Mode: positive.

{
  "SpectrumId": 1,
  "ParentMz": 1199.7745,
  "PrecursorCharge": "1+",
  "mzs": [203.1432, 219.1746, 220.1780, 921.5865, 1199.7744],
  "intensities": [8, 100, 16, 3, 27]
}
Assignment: Best structure, with high confidence: Antioxidant 1010, CC(C)(C)c1cc(CCC(=O)OCC(COC(=O)CCc2cc(C(C)(C)C)c(O)c(C(C)(C)C)c2)(COC(=O)CCc2cc(C(C)(C)C)c(O)c(C(C)(C)C)c2)COC(=O)CCc2cc(C(C)(C)C)c(O)c(C(C)(C)C)c2)cc(C(C)(C)C)c1O (C73H108O12, [M+Na]+). Estimated probability 0.96. RT = 409 s.
Ranked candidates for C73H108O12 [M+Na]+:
- Antioxidant 1010, CC(C)(C)c1cc(CCC(=O)OCC(COC(=O)CCc2cc(C(C)(C)C)c(O)c(C(C)(C)C)c2)(COC(=O)CCc2cc(C(C)(C)C)c(O)c(C(C)(C)C)c2)COC(=O)CCc2cc(C(C)(C)C)c(O)c(C(C)(C)C)c2)cc(C(C)(C)C)c1O (96%)
- something else (4%)
Annotated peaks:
- 1199.7744 C73H108NaO12+ precursor
- 219.1746 C15H23O+ (*Cc1cc(C(C)(C)C)c(O)c(C(C)(C)C)c1)
- 203.1432 C14H19O+

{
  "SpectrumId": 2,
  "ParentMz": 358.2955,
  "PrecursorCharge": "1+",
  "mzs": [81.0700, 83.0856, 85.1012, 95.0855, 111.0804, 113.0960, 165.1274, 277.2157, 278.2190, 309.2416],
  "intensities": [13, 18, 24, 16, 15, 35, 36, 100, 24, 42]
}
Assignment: Likely formula C20H36O4 ([M+NH4]+, ion C20H40NO4+). Estimated probability 0.93. RT = 335 s.
Ranked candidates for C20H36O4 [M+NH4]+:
- dimethyl (E)-octadec-9-enedioate, COC(=O)CCCCCCCC=CCCCCCCCC(=O)OC (10%)
- something else (90%)
Annotated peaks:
- 309.2416 C19H33O3+ (loss of CH7NO)
- 277.2157 C18H29O2+ (loss of C2H11NO2)
- 165.1274 C11H17O+
- 113.0960 C7H13O+
- 111.0804 C7H11O+
- 95.0855 C7H11+
- 85.1012 C6H13+
- 83.0856 C6H11+
- 81.0700 C6H9+

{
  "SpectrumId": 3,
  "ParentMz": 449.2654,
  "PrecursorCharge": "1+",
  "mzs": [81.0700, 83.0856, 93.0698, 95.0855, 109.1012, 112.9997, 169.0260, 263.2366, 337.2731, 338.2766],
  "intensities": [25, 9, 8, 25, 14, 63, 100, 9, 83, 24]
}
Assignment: Likely formula C22H41O7P ([M+H]+, ion C22H42O7P+). Likely class: Glycerophospholipids. Estimated probability 0.98. RT = 323 s.
Ranked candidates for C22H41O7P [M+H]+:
- CCCCCC=CCC=CCCCCCCCC(=O)OCC(O)COP(=O)(O)OC (44%)
- CCCCCC=CCC=CCCCCCCCC(=O)OC(CO)COP(=O)(O)OC (in silico) (5%)
- something else (51%)
Annotated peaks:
- 337.2731 C21H37O3+
- 263.2366 C18H31O+
- 169.0260 C4H10O5P+
- 112.9997 CH6O4P+
- 109.1012 C8H13+
- 95.0855 C7H11+
- 93.0698 C7H9+
- 83.0856 C6H11+
- 81.0700 C6H9+

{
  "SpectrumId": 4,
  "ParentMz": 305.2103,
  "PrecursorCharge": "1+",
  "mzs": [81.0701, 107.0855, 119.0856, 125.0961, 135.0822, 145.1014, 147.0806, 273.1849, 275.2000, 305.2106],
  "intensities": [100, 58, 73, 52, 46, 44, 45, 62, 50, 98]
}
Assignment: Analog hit: FA 18:3;O2 | [M+H-H2O]+ | delta +12.0000 | +C. That gives C19H29O3+. The formula is firmer than the structure. RT = 360 s.
Annotated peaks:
- 305.2106 C19H29O3+ precursor
- 275.2000 C18H27O2+ (loss of CH2O)
- 147.0806 C10H11O+
- 145.1014 C11H13+
- 125.0961 C8H13O+
- 119.0856 C9H11+
- 107.0855 C8H11+
- 81.0701 C6H9+

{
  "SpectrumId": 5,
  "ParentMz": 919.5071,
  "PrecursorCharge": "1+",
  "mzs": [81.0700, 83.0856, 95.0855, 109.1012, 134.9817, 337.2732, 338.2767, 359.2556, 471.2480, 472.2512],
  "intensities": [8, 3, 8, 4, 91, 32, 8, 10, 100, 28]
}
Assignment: Ion formula C44H82NaO14P2+; adduct and structure open. Estimated probability 0.91. RT = 318 s.
Annotated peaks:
- 359.2556 C21H36NaO3+
- 134.9817 CH5NaO4P+
- 95.0855 C7H11+
- 81.0700 C6H9+

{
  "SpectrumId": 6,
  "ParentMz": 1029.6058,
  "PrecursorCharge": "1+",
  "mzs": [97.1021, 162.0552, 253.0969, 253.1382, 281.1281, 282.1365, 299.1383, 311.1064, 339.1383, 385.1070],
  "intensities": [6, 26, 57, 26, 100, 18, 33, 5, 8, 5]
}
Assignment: No annotation. RT = 403 s

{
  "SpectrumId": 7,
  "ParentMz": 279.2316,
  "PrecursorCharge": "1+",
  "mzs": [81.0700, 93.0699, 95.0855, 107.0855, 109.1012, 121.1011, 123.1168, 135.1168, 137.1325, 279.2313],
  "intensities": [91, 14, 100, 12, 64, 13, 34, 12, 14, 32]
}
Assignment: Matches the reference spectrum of FA 18:3: C18H30O2, ion [M+H]+. The chain is known only by its carbons and double bonds. Class: fatty acid. RT = 313 s.
Annotated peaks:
- 279.2313 C18H31O2+ precursor
- 137.1325 C10H17+
- 135.1168 C10H15+
- 123.1168 C9H15+
- 109.1012 C8H13+
- 107.0855 C8H11+
- 95.0855 C7H11+
- 93.0699 C7H9+
- 81.0700 C6H9+

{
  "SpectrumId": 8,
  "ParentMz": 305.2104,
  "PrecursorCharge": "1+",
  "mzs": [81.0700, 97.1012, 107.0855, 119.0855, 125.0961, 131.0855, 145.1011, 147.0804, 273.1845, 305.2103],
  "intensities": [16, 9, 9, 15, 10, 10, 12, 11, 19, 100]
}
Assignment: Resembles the [M+H-H2O]+ spectrum of FA 18:3;O2 (m/z 293.2111); the precursor differs by +C. Ion formula C19H29O3+. Treat the relationship as a lead only. RT = 319 s.
Annotated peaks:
- 305.2103 C19H29O3+ precursor
- 147.0804 C10H11O+
- 145.1011 C11H13+
- 131.0855 C10H11+
- 125.0961 C8H13O+
- 119.0855 C9H11+
- 107.0855 C8H11+
- 97.1012 C7H13+
- 81.0700 C6H9+

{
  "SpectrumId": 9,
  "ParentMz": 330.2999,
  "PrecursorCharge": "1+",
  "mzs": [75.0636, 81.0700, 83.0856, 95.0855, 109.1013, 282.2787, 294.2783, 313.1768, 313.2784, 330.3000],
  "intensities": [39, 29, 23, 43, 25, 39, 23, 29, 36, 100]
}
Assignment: Ion formula C19H40NO3+; adduct and structure open. Estimated probability 0.99. RT = 305 s.
Annotated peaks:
- 330.3000 C19H40NO3+ precursor
- 294.2783 C19H36NO+ (loss of 2 H2O)
- 282.2787 C18H36NO+ (loss of CH4O2)
- 109.1013 C8H13+
- 95.0855 C7H11+
- 83.0856 C6H11+
- 81.0700 C6H9+

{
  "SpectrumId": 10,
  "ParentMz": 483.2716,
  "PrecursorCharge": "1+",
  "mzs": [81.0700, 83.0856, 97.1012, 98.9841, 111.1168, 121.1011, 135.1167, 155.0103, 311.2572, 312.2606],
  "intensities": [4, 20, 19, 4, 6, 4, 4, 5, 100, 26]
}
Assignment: Likely formula C22H43O9P ([M+H]+, ion C22H44O9P+). Likely class: Glycerophospholipids. Estimated probability 0.97. RT = 305 s.
Annotated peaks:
- 311.2572 C19H35O3+
- 155.0103 C3H8O5P+
- 111.1168 C8H15+
- 97.1012 C7H13+
- 83.0856 C6H11+
- 81.0700 C6H9+

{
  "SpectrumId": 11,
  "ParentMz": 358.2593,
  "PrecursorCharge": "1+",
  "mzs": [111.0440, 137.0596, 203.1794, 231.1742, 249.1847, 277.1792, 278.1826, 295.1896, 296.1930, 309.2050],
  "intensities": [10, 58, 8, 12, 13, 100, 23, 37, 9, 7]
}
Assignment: Likely formula C19H32O5 ([M+NH4]+, ion C19H36NO5+). Estimated probability 0.99. RT = 322 s.
Ranked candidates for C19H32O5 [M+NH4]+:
- COC(=O)CCCCCCCCCCC1(OC)OC(=O)C(C)=C1C (38%)
- something else (62%)
Annotated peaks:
- 309.2050 C18H29O4+ (loss of CH7NO)
- 295.1896 C17H27O4+ (loss of C2H9NO)
- 277.1792 C17H25O3+ (loss of C2H11NO2)
- 249.1847 C16H25O2+
- 231.1742 C16H23O+
- 137.0596 C8H9O2+
- 111.0440 C6H7O2+

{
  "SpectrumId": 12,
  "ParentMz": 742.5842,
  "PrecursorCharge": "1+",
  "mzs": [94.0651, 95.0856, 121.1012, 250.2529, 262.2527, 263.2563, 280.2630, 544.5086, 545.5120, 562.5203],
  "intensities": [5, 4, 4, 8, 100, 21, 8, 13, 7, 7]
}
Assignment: Lipid HexCer 36:2;O3 (C42H79NO9, [M+H]+); chains and positions are not fixed. Estimated probability 0.97. RT = 407 s.
Annotated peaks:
- 562.5203 C36H68NO3+
- 545.5120 C33H69O5+
- 544.5086 C36H66NO2+
- 280.2630 C18H34NO+
- 262.2527 C18H32N+
- 250.2529 C17H32N+
- 95.0856 C7H11+
- 94.0651 C6H8N+

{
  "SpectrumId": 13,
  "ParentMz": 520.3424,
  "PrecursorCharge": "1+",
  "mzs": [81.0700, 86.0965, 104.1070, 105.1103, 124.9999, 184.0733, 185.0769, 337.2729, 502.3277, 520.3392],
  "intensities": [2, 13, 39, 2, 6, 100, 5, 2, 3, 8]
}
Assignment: Level 3: LPC 18:2 | C26H50NO7P | [M+H]+. The chain is known only by its carbons and double bonds. RT = 306 s.
Annotated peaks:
- 520.3392 C26H51NO7P+ precursor
- 184.0733 C5H15NO4P+
- 124.9999 C2H6O4P+
- 104.1070 C5H14NO+
- 86.0965 C5H12N+

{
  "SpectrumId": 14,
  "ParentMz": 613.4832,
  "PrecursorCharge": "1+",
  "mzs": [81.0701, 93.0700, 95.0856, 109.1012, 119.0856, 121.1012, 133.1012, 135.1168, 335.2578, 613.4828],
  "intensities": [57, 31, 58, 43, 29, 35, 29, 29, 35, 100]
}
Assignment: Likely formula C39H64O5 ([M+H]+, ion C39H65O5+). Likely class: Glycerolipids. Estimated probability 0.96. RT = 371 s.
Annotated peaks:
- 613.4828 C39H65O5+ precursor
- 335.2578 C21H35O3+
- 135.1168 C10H15+
- 119.0856 C9H11+
- 109.1012 C8H13+
- 95.0856 C7H11+
- 93.0700 C7H9+
- 81.0701 C6H9+

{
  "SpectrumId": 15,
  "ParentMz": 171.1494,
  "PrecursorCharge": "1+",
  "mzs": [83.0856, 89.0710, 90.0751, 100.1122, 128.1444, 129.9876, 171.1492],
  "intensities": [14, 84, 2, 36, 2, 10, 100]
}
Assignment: Likely formula C9H18N2O ([M+H]+, ion C9H19N2O+). Estimated probability 0.97. RT = 412 s.
Ranked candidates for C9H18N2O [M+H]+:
- 1-Cyclohexyl-3-ethylurea, CCNC(=O)NC1CCCCC1 (24%)
- 2-amino-N-cyclohexylpropanamide, CC(N)C(=O)NC1CCCCC1 (7%)
- something else (69%)
Annotated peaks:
- 171.1492 C9H19N2O+ precursor
- 100.1122 C6H14N+ (loss of C3H5NO)
- 89.0710 C3H9N2O+ (loss of C6H10)
- 83.0856 C6H11+ (loss of C3H8N2O)

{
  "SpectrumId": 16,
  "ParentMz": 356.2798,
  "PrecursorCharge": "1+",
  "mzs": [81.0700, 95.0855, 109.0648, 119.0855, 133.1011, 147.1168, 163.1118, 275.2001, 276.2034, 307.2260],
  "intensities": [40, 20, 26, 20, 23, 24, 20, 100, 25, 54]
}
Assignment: Likely formula C20H34O4 ([M+NH4]+, ion C20H38NO4+). Estimated probability 0.93. RT = 330 s.
Annotated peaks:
- 307.2260 C19H31O3+ (loss of CH7NO)
- 275.2001 C18H27O2+ (loss of C2H11NO2)
- 163.1118 C11H15O+
- 147.1168 C11H15+
- 119.0855 C9H11+
- 109.0648 C7H9O+
- 95.0855 C7H11+
- 81.0700 C6H9+

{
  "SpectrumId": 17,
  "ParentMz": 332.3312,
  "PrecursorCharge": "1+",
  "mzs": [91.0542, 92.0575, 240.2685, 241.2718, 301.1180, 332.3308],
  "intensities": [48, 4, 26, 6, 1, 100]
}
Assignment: [M]+ of C23H42N: Benzyl-dimethyl-tetradecylammonium, CCCCCCCCCCCCCC[N+](C)(C)Cc1ccccc1, or an isomer much like it. Likely class: Benzene and substituted derivatives. Estimated probability 0.95. RT = 326 s.
Ranked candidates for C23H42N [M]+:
- Benzyl-dimethyl-tetradecylammonium, CCCCCCCCCCCCCC[N+](C)(C)Cc1ccccc1 (95%)
- something else (5%)
Annotated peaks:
- 332.3308 C23H42N+ precursor
- 240.2685 C16H34N+ (loss of C7H8)
- 91.0542 C7H7+

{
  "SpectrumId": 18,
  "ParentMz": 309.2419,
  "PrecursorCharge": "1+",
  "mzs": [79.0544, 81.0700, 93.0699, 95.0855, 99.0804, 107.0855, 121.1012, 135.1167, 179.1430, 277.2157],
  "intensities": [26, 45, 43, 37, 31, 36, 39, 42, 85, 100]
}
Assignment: Ion formula C19H33O3+; adduct and structure open. Likely class: Fatty Acyls. Estimated probability 1.00. RT = 334 s.
Annotated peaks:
- 277.2157 C18H29O2+ (loss of CH4O)
- 179.1430 C12H19O+
- 135.1167 C10H15+
- 107.0855 C8H11+
- 99.0804 C6H11O+
- 95.0855 C7H11+
- 93.0699 C7H9+
- 81.0700 C6H9+
- 79.0544 C6H7+

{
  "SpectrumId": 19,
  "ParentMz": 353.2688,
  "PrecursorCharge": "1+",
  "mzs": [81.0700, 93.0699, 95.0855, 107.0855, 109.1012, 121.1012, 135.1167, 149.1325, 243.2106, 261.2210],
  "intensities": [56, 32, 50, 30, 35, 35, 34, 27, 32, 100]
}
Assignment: Ion formula C21H37O4+; adduct and structure open. Likely class: Fatty Acyls. Estimated probability 1.00. RT = 306 s.
Annotated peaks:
- 261.2210 C18H29O+ (loss of C3H8O3)
- 243.2106 C18H27+
- 149.1325 C11H17+
- 135.1167 C10H15+
- 109.1012 C8H13+
- 107.0855 C8H11+
- 95.0855 C7H11+
- 93.0699 C7H9+
- 81.0700 C6H9+

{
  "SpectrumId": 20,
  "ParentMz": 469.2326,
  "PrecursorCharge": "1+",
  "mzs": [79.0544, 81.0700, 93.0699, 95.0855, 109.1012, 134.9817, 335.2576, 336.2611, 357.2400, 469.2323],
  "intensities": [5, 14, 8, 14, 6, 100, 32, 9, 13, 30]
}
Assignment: Likely formula C22H39O7P ([M+Na]+, ion C22H39NaO7P+). Estimated probability 0.98. RT = 306 s.
Annotated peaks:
- 469.2323 C22H39NaO7P+ precursor
- 134.9817 CH5NaO4P+
- 109.1012 C8H13+
- 95.0855 C7H11+
- 93.0699 C7H9+
- 81.0700 C6H9+
- 79.0544 C6H7+

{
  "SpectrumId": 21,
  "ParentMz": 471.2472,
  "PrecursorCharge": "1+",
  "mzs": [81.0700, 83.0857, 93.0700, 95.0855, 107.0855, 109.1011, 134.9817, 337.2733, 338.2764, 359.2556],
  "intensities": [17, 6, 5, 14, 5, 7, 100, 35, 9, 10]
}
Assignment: Likely formula C22H41O7P ([M+Na]+, ion C22H41NaO7P+). Likely class: Glycerophospholipids. Estimated probability 0.93. RT = 324 s.
Ranked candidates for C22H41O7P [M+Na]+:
- CCCCCC=CCC=CCCCCCCCC(=O)OCC(O)COP(=O)(O)OC (43%)
- CCCCCC=CCC=CCCCCCCCC(=O)OC(CO)COP(=O)(O)OC (in silico) (6%)
- something else (51%)
Annotated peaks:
- 359.2556 C21H36NaO3+
- 134.9817 CH5NaO4P+
- 109.1011 C8H13+
- 107.0855 C8H11+
- 95.0855 C7H11+
- 93.0700 C7H9+
- 83.0857 C6H11+
- 81.0700 C6H9+

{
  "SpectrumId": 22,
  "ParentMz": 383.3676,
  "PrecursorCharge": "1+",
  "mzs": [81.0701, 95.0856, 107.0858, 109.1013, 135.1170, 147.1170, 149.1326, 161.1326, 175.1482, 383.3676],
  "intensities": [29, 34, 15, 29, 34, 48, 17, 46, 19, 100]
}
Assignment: Ion formula C28H47+; adduct and structure open. Likely class: Steroids and steroid derivatives. Estimated probability 1.00. RT = 367 s.
Ranked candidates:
- Campesterol, CC(C)C(C)CCC(C)C1CCC2C3CC=C4CC(O)CCC4(C)C3CCC12C as [M+H-H2O]+ (26%)
- 6alpha-hydroxycampestanol, CC(C)C(C)CCC(C)C1CCC2C3CC(O)C4CC(O)CCC4(C)C3CCC12C as [M+H-2H2O]+ (4%)
- something else (70%)
Annotated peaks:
- 383.3676 C28H47+ precursor
- 175.1482 C13H19+
- 161.1326 C12H17+
- 149.1326 C11H17+
- 147.1170 C11H15+
- 135.1170 C10H15+
- 109.1013 C8H13+
- 107.0858 C8H11+
- 95.0856 C7H11+
- 81.0701 C6H9+

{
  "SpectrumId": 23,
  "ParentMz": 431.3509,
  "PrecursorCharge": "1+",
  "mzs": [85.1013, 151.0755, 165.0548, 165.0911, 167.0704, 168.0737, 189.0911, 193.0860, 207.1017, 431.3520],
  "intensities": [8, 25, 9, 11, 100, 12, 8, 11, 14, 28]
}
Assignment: Ion formula C28H47O3+; adduct and structure open. Estimated probability 0.93. RT = 397 s.
Annotated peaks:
- 431.3520 C28H47O3+ precursor
- 207.1017 C12H15O3+
- 193.0860 C11H13O3+
- 189.0911 C12H13O2+
- 167.0704 C9H11O3+
- 165.0911 C10H13O2+
- 165.0548 C9H9O3+
- 151.0755 C9H11O2+
- 85.1013 C6H13+

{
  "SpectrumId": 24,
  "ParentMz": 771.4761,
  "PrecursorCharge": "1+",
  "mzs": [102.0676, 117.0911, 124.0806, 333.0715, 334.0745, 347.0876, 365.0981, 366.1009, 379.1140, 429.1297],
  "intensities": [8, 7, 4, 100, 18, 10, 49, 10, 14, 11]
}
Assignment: No annotation. RT = 396 s

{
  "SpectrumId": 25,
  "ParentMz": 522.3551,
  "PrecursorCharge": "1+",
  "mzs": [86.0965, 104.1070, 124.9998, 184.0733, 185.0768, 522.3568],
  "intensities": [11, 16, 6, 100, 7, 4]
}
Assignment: lysophosphatidylcholine; LPC 18:1; C26H52NO7P; [M+H]+. Double-bond position and branching are not determined. RT = 311 s.
Annotated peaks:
- 522.3568 C26H53NO7P+ precursor
- 184.0733 C5H15NO4P+
- 124.9998 C2H6O4P+
- 104.1070 C5H14NO+
- 86.0965 C5H12N+

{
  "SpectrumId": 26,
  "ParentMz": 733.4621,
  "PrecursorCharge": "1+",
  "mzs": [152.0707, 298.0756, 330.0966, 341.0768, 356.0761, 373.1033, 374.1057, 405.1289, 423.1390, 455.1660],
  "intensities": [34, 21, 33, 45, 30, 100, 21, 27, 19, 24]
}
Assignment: No annotation. RT = 371 s

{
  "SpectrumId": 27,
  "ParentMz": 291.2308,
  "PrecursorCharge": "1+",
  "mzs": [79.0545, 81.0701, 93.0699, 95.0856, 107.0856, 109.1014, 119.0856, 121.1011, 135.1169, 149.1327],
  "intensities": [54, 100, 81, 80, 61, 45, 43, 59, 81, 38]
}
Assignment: No confident match or formula. RT = 350 s

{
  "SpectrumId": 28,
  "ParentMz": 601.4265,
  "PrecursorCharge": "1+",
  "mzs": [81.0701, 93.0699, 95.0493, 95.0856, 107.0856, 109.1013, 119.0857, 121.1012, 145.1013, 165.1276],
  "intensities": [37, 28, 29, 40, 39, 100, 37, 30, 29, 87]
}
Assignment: Ion formula C40H57O4+; adduct and structure open. Likely class: Prenol lipids. Estimated probability 1.00. RT = 362 s.
Annotated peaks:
- 165.1276 C11H17O+
- 145.1013 C11H13+
- 119.0857 C9H11+
- 109.1013 C8H13+
- 107.0856 C8H11+
- 95.0856 C7H11+
- 95.0493 C6H7O+
- 93.0699 C7H9+
- 81.0701 C6H9+

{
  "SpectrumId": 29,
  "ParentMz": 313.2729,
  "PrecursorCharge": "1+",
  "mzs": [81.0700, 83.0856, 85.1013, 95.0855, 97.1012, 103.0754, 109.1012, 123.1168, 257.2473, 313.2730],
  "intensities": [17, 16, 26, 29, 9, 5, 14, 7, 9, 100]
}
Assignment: Ion formula C19H37O3+; adduct and structure open. Likely class: Glycerolipids. May be an in-source fragment. Estimated probability 1.00. RT = 309 s.
Annotated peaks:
- 313.2730 C19H37O3+ precursor
- 257.2473 C16H33O2+ (loss of C3H4O)
- 123.1168 C9H15+
- 109.1012 C8H13+
- 103.0754 C5H11O2+
- 97.1012 C7H13+
- 95.0855 C7H11+
- 85.1013 C6H13+
- 83.0856 C6H11+
- 81.0700 C6H9+

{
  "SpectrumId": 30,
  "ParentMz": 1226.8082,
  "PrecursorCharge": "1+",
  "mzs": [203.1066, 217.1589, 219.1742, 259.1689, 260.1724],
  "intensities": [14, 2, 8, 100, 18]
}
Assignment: Unassigned. RT = 387 s

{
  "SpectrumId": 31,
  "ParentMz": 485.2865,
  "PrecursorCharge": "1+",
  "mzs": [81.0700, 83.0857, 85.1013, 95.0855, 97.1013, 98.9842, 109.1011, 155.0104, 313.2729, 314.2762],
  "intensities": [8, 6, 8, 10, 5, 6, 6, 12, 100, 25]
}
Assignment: C22H45O9P, [M+H]+: LPG 16:0 or an isomer (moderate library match). Class: lysophosphatidylglycerol. RT = 315 s.
Annotated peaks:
- 313.2729 C19H37O3+
- 155.0104 C3H8O5P+
- 109.1011 C8H13+

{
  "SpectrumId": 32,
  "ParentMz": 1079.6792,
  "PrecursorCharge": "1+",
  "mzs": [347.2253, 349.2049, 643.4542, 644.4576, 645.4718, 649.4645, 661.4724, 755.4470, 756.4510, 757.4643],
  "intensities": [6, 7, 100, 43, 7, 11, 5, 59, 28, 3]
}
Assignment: No confident match or formula. RT = 397 s

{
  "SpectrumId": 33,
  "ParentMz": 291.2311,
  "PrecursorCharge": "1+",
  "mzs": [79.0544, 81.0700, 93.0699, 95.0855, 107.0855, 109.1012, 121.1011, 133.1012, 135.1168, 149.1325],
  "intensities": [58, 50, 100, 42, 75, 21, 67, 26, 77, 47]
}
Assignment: Unassigned. RT = 341 s

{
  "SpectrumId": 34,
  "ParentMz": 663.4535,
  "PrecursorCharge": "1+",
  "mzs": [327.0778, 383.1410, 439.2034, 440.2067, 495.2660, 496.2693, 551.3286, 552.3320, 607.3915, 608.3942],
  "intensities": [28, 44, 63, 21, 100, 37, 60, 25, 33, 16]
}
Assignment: [M+H]+, C42H63O4P, CC(C)(C)c1ccc(OP(=O)(Oc2ccc(C(C)(C)C)cc2C(C)(C)C)Oc2ccc(C(C)(C)C)cc2C(C)(C)C)c(C(C)(C)C)c1, Tris(2,4-di-tert-butylphenyl)phosphate [level 2] Isomers are not excluded. Belongs to Organic phosphoric acids and derivatives. RT = 350 s.
Annotated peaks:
- 607.3915 C38H56O4P+ (loss of C4H8)
- 551.3286 C34H48O4P+
- 495.2660 C30H40O4P+
- 439.2034 C26H32O4P+
- 383.1410 C22H24O4P+
- 327.0778 C18H16O4P+

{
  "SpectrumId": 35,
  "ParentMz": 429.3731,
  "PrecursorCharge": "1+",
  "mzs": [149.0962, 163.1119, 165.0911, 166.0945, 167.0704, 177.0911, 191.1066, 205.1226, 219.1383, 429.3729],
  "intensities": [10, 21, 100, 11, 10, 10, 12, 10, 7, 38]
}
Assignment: Ion formula C29H49O2+; adduct and structure open. Likely class: Prenol lipids. Estimated probability 0.98. RT = 395 s.
Annotated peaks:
- 429.3729 C29H49O2+ precursor
- 219.1383 C14H19O2+
- 205.1226 C13H17O2+
- 191.1066 C12H15O2+
- 177.0911 C11H13O2+
- 165.0911 C10H13O2+
- 163.1119 C11H15O+
- 149.0962 C10H13O+

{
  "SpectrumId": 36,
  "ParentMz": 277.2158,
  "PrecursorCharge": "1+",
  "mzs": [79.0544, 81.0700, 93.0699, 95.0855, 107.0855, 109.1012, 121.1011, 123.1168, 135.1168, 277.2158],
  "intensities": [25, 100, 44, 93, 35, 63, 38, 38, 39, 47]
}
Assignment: Ion formula C18H29O2+; adduct and structure open. Estimated probability 1.00. RT = 333 s.
Annotated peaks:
- 277.2158 C18H29O2+ precursor
- 135.1168 C10H15+
- 123.1168 C9H15+
- 109.1012 C8H13+
- 107.0855 C8H11+
- 95.0855 C7H11+
- 93.0699 C7H9+
- 81.0700 C6H9+
- 79.0544 C6H7+

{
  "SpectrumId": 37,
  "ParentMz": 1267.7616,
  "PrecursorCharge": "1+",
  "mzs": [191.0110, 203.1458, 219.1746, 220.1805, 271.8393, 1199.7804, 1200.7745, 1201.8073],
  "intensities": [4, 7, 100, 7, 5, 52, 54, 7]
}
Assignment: Unassigned. RT = 411 s

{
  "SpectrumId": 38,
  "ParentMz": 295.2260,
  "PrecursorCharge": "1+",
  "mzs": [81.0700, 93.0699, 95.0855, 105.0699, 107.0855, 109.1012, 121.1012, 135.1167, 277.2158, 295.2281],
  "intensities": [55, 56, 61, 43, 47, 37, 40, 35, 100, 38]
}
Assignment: Ion formula C18H31O3+; adduct and structure open. Estimated probability 1.00. RT = 318 s.
Annotated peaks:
- 295.2281 C18H31O3+ precursor
- 277.2158 C18H29O2+ (loss of H2O)
- 135.1167 C10H15+
- 109.1012 C8H13+
- 107.0855 C8H11+
- 105.0699 C8H9+
- 95.0855 C7H11+
- 93.0699 C7H9+
- 81.0700 C6H9+

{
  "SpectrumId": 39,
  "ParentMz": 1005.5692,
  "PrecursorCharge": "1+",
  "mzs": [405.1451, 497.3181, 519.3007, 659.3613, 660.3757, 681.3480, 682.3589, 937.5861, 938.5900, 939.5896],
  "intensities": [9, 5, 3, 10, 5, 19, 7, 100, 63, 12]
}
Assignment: Unassigned. RT = 389 s

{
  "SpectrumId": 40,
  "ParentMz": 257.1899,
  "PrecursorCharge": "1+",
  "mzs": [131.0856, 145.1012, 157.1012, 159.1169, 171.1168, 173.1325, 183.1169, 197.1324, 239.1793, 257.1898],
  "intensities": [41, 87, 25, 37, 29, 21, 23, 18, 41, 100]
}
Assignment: Ion formula C18H25O+; adduct and structure open. Estimated probability 1.00. RT = 310 s.
Annotated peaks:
- 257.1898 C18H25O+ precursor
- 239.1793 C18H23+ (loss of H2O)
- 197.1324 C15H17+ (loss of C3H8O)
- 183.1169 C14H15+ (loss of C4H10O)
- 173.1325 C13H17+ (loss of C5H8O)
- 171.1168 C13H15+ (loss of C5H10O)
- 159.1169 C12H15+ (loss of C6H10O)
- 157.1012 C12H13+
- 145.1012 C11H13+
- 131.0856 C10H11+

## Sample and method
Species: Zea mays with Bacillus subtilis
Instrument: Q-Exactive
Study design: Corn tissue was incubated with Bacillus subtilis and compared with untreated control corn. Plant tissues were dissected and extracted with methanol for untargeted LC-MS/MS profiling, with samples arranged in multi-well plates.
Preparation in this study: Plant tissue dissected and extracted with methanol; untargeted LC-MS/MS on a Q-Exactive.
Extract: methanol
Treatment: Bacillus subtilis inoculation
Material: corn plant tissue
Dataset: Corn-Bacillus Interaction V
